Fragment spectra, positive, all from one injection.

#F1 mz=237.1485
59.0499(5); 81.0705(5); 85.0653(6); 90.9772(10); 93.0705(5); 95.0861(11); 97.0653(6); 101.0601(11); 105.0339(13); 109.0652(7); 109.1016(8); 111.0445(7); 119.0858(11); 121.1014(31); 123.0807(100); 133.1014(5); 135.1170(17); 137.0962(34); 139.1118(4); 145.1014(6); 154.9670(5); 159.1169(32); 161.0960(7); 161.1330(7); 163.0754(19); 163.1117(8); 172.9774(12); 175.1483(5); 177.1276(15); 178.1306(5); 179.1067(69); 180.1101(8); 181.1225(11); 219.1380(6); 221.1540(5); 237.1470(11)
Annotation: The ion is C14H21O3+. Estimated probability 1.00. Elutes at 220 s.
Peak formulas, by exact mass: 59.0499: C3H7O+ | 81.0705: C6H9+ | 85.0653: C5H9O+ | 93.0705: C7H9+ | 95.0861: C7H11+ | 97.0653: C6H9O+ | 101.0601: C5H9O2+ | 105.0339: C7H5O+ | 109.0652: C7H9O+ | 109.1016: C8H13+ | 111.0445: C6H7O2+ | 119.0858: C9H11+ | 121.1014: C9H13+ | 123.0807: C8H11O+ | 133.1014: C10H13+ | 135.1170: C10H15+ | 137.0962: C9H13O+ | 139.1118: C9H15O+ | 145.1014: C11H13+ | 159.1169: C12H15+ | 161.0960: C11H13O+ | 161.1330: C12H17+ | 163.0754: C10H11O2+ | 163.1117: C11H15O+ | 175.1483: C13H19+ | 177.1276: C12H17O+ | 179.1067: C11H15O2+ | 181.1225: C11H17O2+ | 219.1380: C14H19O2+ | 237.1470: C14H21O3+ precursor

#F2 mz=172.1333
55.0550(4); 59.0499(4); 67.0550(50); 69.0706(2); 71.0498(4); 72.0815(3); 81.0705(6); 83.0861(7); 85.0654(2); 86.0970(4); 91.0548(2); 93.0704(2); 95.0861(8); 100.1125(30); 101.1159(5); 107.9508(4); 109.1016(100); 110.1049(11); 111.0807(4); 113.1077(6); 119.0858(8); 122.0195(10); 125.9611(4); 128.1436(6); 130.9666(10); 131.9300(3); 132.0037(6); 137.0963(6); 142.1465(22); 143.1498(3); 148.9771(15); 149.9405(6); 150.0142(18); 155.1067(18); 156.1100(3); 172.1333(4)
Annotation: The ion is C9H18NO2+. Estimated probability 1.00. Elutes at 226 s.
Peak formulas, by exact mass: 67.0550: C5H7+ | 81.0705: C6H9+ | 83.0861: C6H11+ | 95.0861: C7H11+ | 109.1016: C8H13+ | 111.0807: C7H11O+ | 119.0858: C9H11+ | 137.0963: C9H13O+ | 155.1067: C9H15O2+ | 172.1333: C9H18NO2+ precursor

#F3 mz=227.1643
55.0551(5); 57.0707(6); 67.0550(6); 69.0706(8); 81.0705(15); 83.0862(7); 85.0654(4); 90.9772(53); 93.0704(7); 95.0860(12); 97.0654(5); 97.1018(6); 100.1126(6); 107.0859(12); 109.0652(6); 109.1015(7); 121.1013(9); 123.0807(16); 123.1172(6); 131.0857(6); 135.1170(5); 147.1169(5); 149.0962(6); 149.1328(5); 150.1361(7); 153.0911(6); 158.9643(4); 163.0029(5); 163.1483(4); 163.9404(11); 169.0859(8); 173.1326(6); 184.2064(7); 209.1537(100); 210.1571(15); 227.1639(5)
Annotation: Likely formula C13H22O3 ([M+H]+, ion C13H23O3+). Estimated probability 0.95. Elutes at 226 s.
Peak formulas, by exact mass: 55.0551: C4H7+ | 57.0707: C4H9+ | 67.0550: C5H7+ | 69.0706: C5H9+ | 81.0705: C6H9+ | 83.0862: C6H11+ | 85.0654: C5H9O+ | 93.0704: C7H9+ | 95.0860: C7H11+ | 97.0654: C6H9O+ | 97.1018: C7H13+ | 107.0859: C8H11+ | 109.0652: C7H9O+ | 109.1015: C8H13+ | 121.1013: C9H13+ | 123.0807: C8H11O+ | 123.1172: C9H15+ | 131.0857: C10H11+ | 135.1170: C10H15+ | 147.1169: C11H15+ | 149.0962: C10H13O+ | 149.1328: C11H17+ | 153.0911: C9H13O2+ | 163.1483: C12H19+ | 169.0859: C9H13O3+ | 173.1326: C13H17+ | 209.1537: C13H21O2+ | 227.1639: C13H23O3+ precursor

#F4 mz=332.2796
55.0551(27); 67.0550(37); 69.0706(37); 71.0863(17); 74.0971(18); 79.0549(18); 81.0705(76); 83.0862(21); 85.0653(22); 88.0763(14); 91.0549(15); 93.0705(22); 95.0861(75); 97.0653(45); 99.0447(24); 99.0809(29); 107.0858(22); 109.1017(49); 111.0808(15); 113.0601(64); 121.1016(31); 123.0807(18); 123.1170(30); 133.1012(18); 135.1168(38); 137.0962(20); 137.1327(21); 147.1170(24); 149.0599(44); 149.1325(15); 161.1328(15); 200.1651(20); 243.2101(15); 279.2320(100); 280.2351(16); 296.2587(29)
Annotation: The ion is C18H38NO4+. Estimated probability 1.00. Elutes at 228 s.
Peak formulas, by exact mass: 55.0551: C4H7+ | 67.0550: C5H7+ | 69.0706: C5H9+ | 71.0863: C5H11+ | 79.0549: C6H7+ | 81.0705: C6H9+ | 83.0862: C6H11+ | 85.0653: C5H9O+ | 91.0549: C7H7+ | 93.0705: C7H9+ | 95.0861: C7H11+ | 97.0653: C6H9O+ | 99.0447: C5H7O2+ | 99.0809: C6H11O+ | 107.0858: C8H11+ | 109.1017: C8H13+ | 111.0808: C7H11O+ | 113.0601: C6H9O2+ | 121.1016: C9H13+ | 123.0807: C8H11O+ | 123.1170: C9H15+ | 133.1012: C10H13+ | 135.1168: C10H15+ | 137.0962: C9H13O+ | 137.1327: C10H17+ | 147.1170: C11H15+ | 149.1325: C11H17+ | 161.1328: C12H17+ | 200.1651: C11H22NO2+ | 279.2320: C18H31O2+ | 296.2587: C18H34NO2+

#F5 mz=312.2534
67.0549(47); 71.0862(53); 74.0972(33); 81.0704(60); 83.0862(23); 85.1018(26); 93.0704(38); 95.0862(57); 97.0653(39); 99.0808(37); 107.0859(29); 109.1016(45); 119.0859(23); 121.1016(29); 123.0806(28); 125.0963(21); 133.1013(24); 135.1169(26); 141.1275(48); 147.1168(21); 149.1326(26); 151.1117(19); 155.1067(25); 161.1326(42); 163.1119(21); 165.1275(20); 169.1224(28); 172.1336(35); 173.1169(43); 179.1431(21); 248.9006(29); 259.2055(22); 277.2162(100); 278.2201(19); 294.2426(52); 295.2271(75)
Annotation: The ion is C18H34NO3+. Estimated probability 1.00. Elutes at 229 s.
Peak formulas, by exact mass: 67.0549: C5H7+ | 71.0862: C5H11+ | 81.0704: C6H9+ | 83.0862: C6H11+ | 85.1018: C6H13+ | 93.0704: C7H9+ | 95.0862: C7H11+ | 97.0653: C6H9O+ | 99.0808: C6H11O+ | 107.0859: C8H11+ | 109.1016: C8H13+ | 119.0859: C9H11+ | 121.1016: C9H13+ | 123.0806: C8H11O+ | 125.0963: C8H13O+ | 133.1013: C10H13+ | 135.1169: C10H15+ | 141.1275: C9H17O+ | 147.1168: C11H15+ | 149.1326: C11H17+ | 151.1117: C10H15O+ | 155.1067: C9H15O2+ | 161.1326: C12H17+ | 163.1119: C11H15O+ | 165.1275: C11H17O+ | 169.1224: C10H17O2+ | 172.1336: C9H18NO2+ | 173.1169: C9H17O3+ | 179.1431: C12H19O+ | 259.2055: C18H27O+ | 277.2162: C18H29O2+ | 295.2271: C18H31O3+

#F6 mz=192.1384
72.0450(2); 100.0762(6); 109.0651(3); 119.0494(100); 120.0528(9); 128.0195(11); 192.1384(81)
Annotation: The ion is C12H18NO+. Estimated probability 1.00. Elutes at 230 s.
Peak formulas, by exact mass: 100.0762: C5H10NO+ | 119.0494: C8H7O+ | 192.1384: C12H18NO+ precursor

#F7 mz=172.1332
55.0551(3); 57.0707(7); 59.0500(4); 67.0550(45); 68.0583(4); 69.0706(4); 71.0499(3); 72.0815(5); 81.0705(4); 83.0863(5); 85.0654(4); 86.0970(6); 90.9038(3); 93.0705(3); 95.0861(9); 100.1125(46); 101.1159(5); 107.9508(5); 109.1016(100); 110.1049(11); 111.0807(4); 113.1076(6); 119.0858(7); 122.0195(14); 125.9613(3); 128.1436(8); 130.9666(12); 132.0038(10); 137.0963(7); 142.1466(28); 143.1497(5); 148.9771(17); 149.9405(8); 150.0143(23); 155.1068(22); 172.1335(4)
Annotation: The ion is C9H18NO2+. Estimated probability 1.00. Elutes at 237 s.
Peak formulas, by exact mass: 57.0707: C4H9+ | 59.0500: C3H7O+ | 67.0550: C5H7+ | 81.0705: C6H9+ | 83.0863: C6H11+ | 95.0861: C7H11+ | 109.1016: C8H13+ | 119.0858: C9H11+ | 137.0963: C9H13O+ | 155.1068: C9H15O2+ | 172.1335: C9H18NO2+ precursor

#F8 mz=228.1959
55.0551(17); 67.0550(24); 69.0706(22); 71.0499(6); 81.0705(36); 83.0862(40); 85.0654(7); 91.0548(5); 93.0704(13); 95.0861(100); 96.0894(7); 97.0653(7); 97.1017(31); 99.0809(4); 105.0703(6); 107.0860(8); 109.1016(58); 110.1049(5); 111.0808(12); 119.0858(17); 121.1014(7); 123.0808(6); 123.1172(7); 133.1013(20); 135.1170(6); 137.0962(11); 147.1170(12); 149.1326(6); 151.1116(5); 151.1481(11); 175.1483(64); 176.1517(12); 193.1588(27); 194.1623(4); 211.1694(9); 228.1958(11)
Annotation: The ion is C13H26NO2+. Estimated probability 1.00. Elutes at 237 s.
Peak formulas, by exact mass: 55.0551: C4H7+ | 67.0550: C5H7+ | 69.0706: C5H9+ | 71.0499: C4H7O+ | 81.0705: C6H9+ | 83.0862: C6H11+ | 85.0654: C5H9O+ | 91.0548: C7H7+ | 93.0704: C7H9+ | 95.0861: C7H11+ | 97.0653: C6H9O+ | 97.1017: C7H13+ | 99.0809: C6H11O+ | 105.0703: C8H9+ | 107.0860: C8H11+ | 109.1016: C8H13+ | 111.0808: C7H11O+ | 119.0858: C9H11+ | 121.1014: C9H13+ | 123.0808: C8H11O+ | 123.1172: C9H15+ | 133.1013: C10H13+ | 135.1170: C10H15+ | 147.1170: C11H15+ | 149.1326: C11H17+ | 151.1116: C10H15O+ | 151.1481: C11H19+ | 175.1483: C13H19+ | 193.1588: C13H21O+ | 211.1694: C13H23O2+ | 228.1958: C13H26NO2+ precursor

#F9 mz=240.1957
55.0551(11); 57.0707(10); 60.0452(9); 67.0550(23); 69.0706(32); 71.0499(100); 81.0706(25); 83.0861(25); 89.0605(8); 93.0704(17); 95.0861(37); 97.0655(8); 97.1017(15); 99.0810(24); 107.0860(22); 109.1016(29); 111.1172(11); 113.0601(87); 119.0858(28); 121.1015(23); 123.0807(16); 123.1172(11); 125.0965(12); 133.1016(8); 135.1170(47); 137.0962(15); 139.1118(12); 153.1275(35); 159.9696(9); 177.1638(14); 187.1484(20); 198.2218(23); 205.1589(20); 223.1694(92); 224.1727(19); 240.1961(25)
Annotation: The ion is C14H26NO2+. Estimated probability 0.99. Elutes at 243 s.
Peak formulas, by exact mass: 55.0551: C4H7+ | 57.0707: C4H9+ | 60.0452: C2H6NO+ | 67.0550: C5H7+ | 69.0706: C5H9+ | 71.0499: C4H7O+ | 81.0706: C6H9+ | 83.0861: C6H11+ | 93.0704: C7H9+ | 95.0861: C7H11+ | 97.0655: C6H9O+ | 97.1017: C7H13+ | 99.0810: C6H11O+ | 107.0860: C8H11+ | 109.1016: C8H13+ | 111.1172: C8H15+ | 113.0601: C6H9O2+ | 119.0858: C9H11+ | 121.1015: C9H13+ | 123.0807: C8H11O+ | 123.1172: C9H15+ | 125.0965: C8H13O+ | 135.1170: C10H15+ | 137.0962: C9H13O+ | 139.1118: C9H15O+ | 153.1275: C10H17O+ | 177.1638: C13H21+ | 187.1484: C14H19+ | 205.1589: C14H21O+ | 223.1694: C14H23O2+ | 240.1961: C14H26NO2+ precursor

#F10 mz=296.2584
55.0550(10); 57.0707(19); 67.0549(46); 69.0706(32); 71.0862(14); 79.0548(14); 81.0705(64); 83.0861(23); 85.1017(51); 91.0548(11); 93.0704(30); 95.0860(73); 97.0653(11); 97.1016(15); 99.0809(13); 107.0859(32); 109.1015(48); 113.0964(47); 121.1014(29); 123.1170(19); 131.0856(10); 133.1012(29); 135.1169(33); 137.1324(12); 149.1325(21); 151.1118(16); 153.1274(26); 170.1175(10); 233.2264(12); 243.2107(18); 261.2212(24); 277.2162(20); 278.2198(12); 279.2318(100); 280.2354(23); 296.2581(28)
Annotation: The ion is C18H34NO2+. Estimated probability 1.00. Elutes at 245 s.
Peak formulas, by exact mass: 55.0550: C4H7+ | 57.0707: C4H9+ | 67.0549: C5H7+ | 69.0706: C5H9+ | 71.0862: C5H11+ | 79.0548: C6H7+ | 81.0705: C6H9+ | 83.0861: C6H11+ | 85.1017: C6H13+ | 91.0548: C7H7+ | 93.0704: C7H9+ | 95.0860: C7H11+ | 97.0653: C6H9O+ | 97.1016: C7H13+ | 99.0809: C6H11O+ | 107.0859: C8H11+ | 109.1015: C8H13+ | 113.0964: C7H13O+ | 121.1014: C9H13+ | 123.1170: C9H15+ | 131.0856: C10H11+ | 133.1012: C10H13+ | 135.1169: C10H15+ | 137.1324: C10H17+ | 149.1325: C11H17+ | 151.1118: C10H15O+ | 153.1274: C10H17O+ | 170.1175: C9H16NO2+ | 233.2264: C17H29+ | 243.2107: C18H27+ | 261.2212: C18H29O+ | 279.2318: C18H31O2+ | 296.2581: C18H34NO2+ precursor

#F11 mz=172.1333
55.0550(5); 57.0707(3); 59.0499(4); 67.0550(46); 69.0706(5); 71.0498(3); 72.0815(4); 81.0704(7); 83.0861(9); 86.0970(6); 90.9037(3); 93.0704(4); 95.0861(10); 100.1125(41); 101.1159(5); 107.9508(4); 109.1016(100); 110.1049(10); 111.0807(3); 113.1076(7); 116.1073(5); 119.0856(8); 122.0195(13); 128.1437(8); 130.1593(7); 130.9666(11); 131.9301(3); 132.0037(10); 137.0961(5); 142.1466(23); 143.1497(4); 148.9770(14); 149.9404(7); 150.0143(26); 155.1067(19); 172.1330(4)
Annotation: The ion is C9H18NO2+. Estimated probability 1.00. Elutes at 249 s.
Peak formulas, by exact mass: 55.0550: C4H7+ | 67.0550: C5H7+ | 69.0706: C5H9+ | 81.0704: C6H9+ | 83.0861: C6H11+ | 95.0861: C7H11+ | 109.1016: C8H13+ | 119.0856: C9H11+ | 137.0961: C9H13O+ | 155.1067: C9H15O2+ | 172.1330: C9H18NO2+ precursor

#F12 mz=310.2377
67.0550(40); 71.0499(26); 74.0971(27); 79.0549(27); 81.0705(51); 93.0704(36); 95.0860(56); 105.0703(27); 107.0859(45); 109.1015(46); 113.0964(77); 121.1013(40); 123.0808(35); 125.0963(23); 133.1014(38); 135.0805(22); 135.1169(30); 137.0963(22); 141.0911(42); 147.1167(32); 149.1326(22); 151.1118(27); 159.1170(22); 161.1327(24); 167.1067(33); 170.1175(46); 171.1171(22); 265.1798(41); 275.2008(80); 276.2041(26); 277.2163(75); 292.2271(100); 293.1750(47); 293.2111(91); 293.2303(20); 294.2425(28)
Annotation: The ion is C18H32NO3+. Estimated probability 0.99. Elutes at 253 s.
Peak formulas, by exact mass: 67.0550: C5H7+ | 71.0499: C4H7O+ | 79.0549: C6H7+ | 81.0705: C6H9+ | 93.0704: C7H9+ | 95.0860: C7H11+ | 105.0703: C8H9+ | 107.0859: C8H11+ | 109.1015: C8H13+ | 113.0964: C7H13O+ | 121.1013: C9H13+ | 123.0808: C8H11O+ | 125.0963: C8H13O+ | 133.1014: C10H13+ | 135.0805: C9H11O+ | 135.1169: C10H15+ | 137.0963: C9H13O+ | 141.0911: C8H13O2+ | 147.1167: C11H15+ | 149.1326: C11H17+ | 151.1118: C10H15O+ | 159.1170: C12H15+ | 161.1327: C12H17+ | 167.1067: C10H15O2+ | 170.1175: C9H16NO2+ | 265.1798: C16H25O3+ | 275.2008: C18H27O2+ | 292.2271: C18H30NO2+ | 293.2111: C18H29O3+

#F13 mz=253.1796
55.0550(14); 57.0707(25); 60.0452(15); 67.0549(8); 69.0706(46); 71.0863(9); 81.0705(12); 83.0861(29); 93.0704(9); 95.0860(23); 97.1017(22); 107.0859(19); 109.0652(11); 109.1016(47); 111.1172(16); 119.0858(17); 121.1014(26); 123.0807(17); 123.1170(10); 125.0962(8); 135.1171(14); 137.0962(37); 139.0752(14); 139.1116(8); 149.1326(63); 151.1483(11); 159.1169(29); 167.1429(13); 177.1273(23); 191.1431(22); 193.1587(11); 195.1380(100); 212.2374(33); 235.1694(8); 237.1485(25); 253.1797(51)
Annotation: The ion is C15H25O3+. Estimated probability 1.00. Elutes at 254 s.
Peak formulas, by exact mass: 55.0550: C4H7+ | 57.0707: C4H9+ | 67.0549: C5H7+ | 69.0706: C5H9+ | 71.0863: C5H11+ | 81.0705: C6H9+ | 83.0861: C6H11+ | 93.0704: C7H9+ | 95.0860: C7H11+ | 97.1017: C7H13+ | 107.0859: C8H11+ | 109.0652: C7H9O+ | 109.1016: C8H13+ | 111.1172: C8H15+ | 119.0858: C9H11+ | 121.1014: C9H13+ | 123.0807: C8H11O+ | 123.1170: C9H15+ | 125.0962: C8H13O+ | 135.1171: C10H15+ | 137.0962: C9H13O+ | 139.0752: C8H11O2+ | 139.1116: C9H15O+ | 149.1326: C11H17+ | 151.1483: C11H19+ | 159.1169: C12H15+ | 167.1429: C11H19O+ | 177.1273: C12H17O+ | 191.1431: C13H19O+ | 193.1587: C13H21O+ | 195.1380: C12H19O2+ | 235.1694: C15H23O2+ | 237.1485: C14H21O3+ | 253.1797: C15H25O3+ precursor

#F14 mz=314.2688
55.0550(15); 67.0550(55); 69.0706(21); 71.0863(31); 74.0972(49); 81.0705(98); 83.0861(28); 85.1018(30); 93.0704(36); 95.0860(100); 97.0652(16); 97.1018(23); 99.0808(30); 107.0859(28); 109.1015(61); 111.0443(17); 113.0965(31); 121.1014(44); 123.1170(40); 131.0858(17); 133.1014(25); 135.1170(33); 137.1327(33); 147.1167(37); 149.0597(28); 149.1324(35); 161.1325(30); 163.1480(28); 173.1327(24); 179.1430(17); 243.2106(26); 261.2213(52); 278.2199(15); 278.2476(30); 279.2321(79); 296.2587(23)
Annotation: The ion is C18H36NO3+. Estimated probability 1.00. Elutes at 254 s.
Peak formulas, by exact mass: 55.0550: C4H7+ | 67.0550: C5H7+ | 69.0706: C5H9+ | 71.0863: C5H11+ | 81.0705: C6H9+ | 83.0861: C6H11+ | 85.1018: C6H13+ | 93.0704: C7H9+ | 95.0860: C7H11+ | 97.0652: C6H9O+ | 97.1018: C7H13+ | 99.0808: C6H11O+ | 107.0859: C8H11+ | 109.1015: C8H13+ | 111.0443: C6H7O2+ | 113.0965: C7H13O+ | 121.1014: C9H13+ | 123.1170: C9H15+ | 131.0858: C10H11+ | 133.1014: C10H13+ | 135.1170: C10H15+ | 137.1327: C10H17+ | 147.1167: C11H15+ | 149.1324: C11H17+ | 161.1325: C12H17+ | 163.1480: C12H19+ | 243.2106: C18H27+ | 261.2213: C18H29O+ | 279.2321: C18H31O2+ | 296.2587: C18H34NO2+

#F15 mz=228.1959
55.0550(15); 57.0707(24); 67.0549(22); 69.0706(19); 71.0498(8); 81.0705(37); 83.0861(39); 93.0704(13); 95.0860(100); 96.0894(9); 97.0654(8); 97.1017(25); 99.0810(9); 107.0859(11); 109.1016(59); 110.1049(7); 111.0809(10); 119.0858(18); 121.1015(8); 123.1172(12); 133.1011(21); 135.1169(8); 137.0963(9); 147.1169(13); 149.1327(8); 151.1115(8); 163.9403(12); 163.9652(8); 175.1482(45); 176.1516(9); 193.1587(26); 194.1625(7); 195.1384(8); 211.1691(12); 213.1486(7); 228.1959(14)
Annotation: The ion is C13H26NO2+. Estimated probability 1.00. Elutes at 259 s.
Peak formulas, by exact mass: 55.0550: C4H7+ | 57.0707: C4H9+ | 67.0549: C5H7+ | 69.0706: C5H9+ | 71.0498: C4H7O+ | 81.0705: C6H9+ | 83.0861: C6H11+ | 93.0704: C7H9+ | 95.0860: C7H11+ | 97.0654: C6H9O+ | 97.1017: C7H13+ | 99.0810: C6H11O+ | 107.0859: C8H11+ | 109.1016: C8H13+ | 111.0809: C7H11O+ | 119.0858: C9H11+ | 121.1015: C9H13+ | 123.1172: C9H15+ | 133.1011: C10H13+ | 135.1169: C10H15+ | 147.1169: C11H15+ | 149.1327: C11H17+ | 151.1115: C10H15O+ | 175.1482: C13H19+ | 193.1587: C13H21O+ | 211.1691: C13H23O2+ | 228.1959: C13H26NO2+ precursor

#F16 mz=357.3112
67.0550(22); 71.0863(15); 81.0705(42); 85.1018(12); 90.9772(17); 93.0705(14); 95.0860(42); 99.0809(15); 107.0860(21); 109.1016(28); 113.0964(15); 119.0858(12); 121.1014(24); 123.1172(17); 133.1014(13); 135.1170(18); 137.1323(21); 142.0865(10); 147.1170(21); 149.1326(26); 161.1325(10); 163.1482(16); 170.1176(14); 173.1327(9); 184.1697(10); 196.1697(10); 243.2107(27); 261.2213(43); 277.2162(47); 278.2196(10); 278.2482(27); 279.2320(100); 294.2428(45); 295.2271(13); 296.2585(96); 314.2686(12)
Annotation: The ion is C20H41N2O3+. Another ion of the same compound would help confirm this. Estimated probability 0.92. Elutes at 259 s.
Peak formulas, by exact mass: 67.0550: C5H7+ | 71.0863: C5H11+ | 81.0705: C6H9+ | 85.1018: C6H13+ | 93.0705: C7H9+ | 95.0860: C7H11+ | 99.0809: C6H11O+ | 107.0860: C8H11+ | 109.1016: C8H13+ | 113.0964: C7H13O+ | 119.0858: C9H11+ | 121.1014: C9H13+ | 123.1172: C9H15+ | 133.1014: C10H13+ | 135.1170: C10H15+ | 137.1323: C10H17+ | 142.0865: C7H12NO2+ | 147.1170: C11H15+ | 149.1326: C11H17+ | 161.1325: C12H17+ | 163.1482: C12H19+ | 170.1176: C9H16NO2+ | 173.1327: C13H17+ | 184.1697: C11H22NO+ | 196.1697: C12H22NO+ | 243.2107: C18H27+ | 261.2213: C18H29O+ | 278.2482: C18H32NO+ | 279.2320: C18H31O2+ | 294.2428: C18H32NO2+ | 296.2585: C18H34NO2+

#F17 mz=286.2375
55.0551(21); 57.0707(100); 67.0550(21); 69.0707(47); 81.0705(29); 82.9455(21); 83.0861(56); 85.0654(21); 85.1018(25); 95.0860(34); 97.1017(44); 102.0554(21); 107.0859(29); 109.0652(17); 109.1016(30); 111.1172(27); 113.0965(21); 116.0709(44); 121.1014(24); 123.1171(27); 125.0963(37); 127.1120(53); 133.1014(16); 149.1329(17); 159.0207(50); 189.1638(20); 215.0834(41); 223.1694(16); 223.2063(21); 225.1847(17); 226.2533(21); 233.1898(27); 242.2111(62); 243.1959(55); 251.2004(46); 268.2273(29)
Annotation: The ion is C16H32NO3+. Estimated probability 0.98. Elutes at 260 s.
Peak formulas, by exact mass: 55.0551: C4H7+ | 57.0707: C4H9+ | 67.0550: C5H7+ | 69.0707: C5H9+ | 81.0705: C6H9+ | 83.0861: C6H11+ | 85.0654: C5H9O+ | 85.1018: C6H13+ | 95.0860: C7H11+ | 97.1017: C7H13+ | 102.0554: C4H8NO2+ | 107.0859: C8H11+ | 109.0652: C7H9O+ | 109.1016: C8H13+ | 111.1172: C8H15+ | 113.0965: C7H13O+ | 116.0709: C5H10NO2+ | 121.1014: C9H13+ | 123.1171: C9H15+ | 125.0963: C8H13O+ | 127.1120: C8H15O+ | 133.1014: C10H13+ | 149.1329: C11H17+ | 189.1638: C14H21+ | 223.1694: C14H23O2+ | 223.2063: C15H27O+ | 225.1847: C14H25O2+ | 233.1898: C16H25O+ | 243.1959: C14H27O3+ | 251.2004: C16H27O2+ | 268.2273: C16H30NO2+

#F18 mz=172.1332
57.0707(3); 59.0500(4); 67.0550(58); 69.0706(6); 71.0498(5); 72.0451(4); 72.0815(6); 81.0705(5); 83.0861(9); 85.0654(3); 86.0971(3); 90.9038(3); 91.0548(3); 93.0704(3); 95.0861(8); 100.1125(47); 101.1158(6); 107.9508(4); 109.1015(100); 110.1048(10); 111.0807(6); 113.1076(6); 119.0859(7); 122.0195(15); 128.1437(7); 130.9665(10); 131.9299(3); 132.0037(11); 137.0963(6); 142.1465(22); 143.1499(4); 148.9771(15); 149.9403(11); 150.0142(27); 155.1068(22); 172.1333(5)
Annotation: The ion is C9H18NO2+. Estimated probability 1.00. Elutes at 260 s.
Peak formulas, by exact mass: 67.0550: C5H7+ | 69.0706: C5H9+ | 71.0498: C4H7O+ | 81.0705: C6H9+ | 83.0861: C6H11+ | 95.0861: C7H11+ | 109.1015: C8H13+ | 111.0807: C7H11O+ | 119.0859: C9H11+ | 137.0963: C9H13O+ | 155.1068: C9H15O2+ | 172.1333: C9H18NO2+ precursor

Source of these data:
MS platform: Q Exactive
Study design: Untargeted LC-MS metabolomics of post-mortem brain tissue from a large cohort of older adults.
Sample metadata: run type: blank
Study: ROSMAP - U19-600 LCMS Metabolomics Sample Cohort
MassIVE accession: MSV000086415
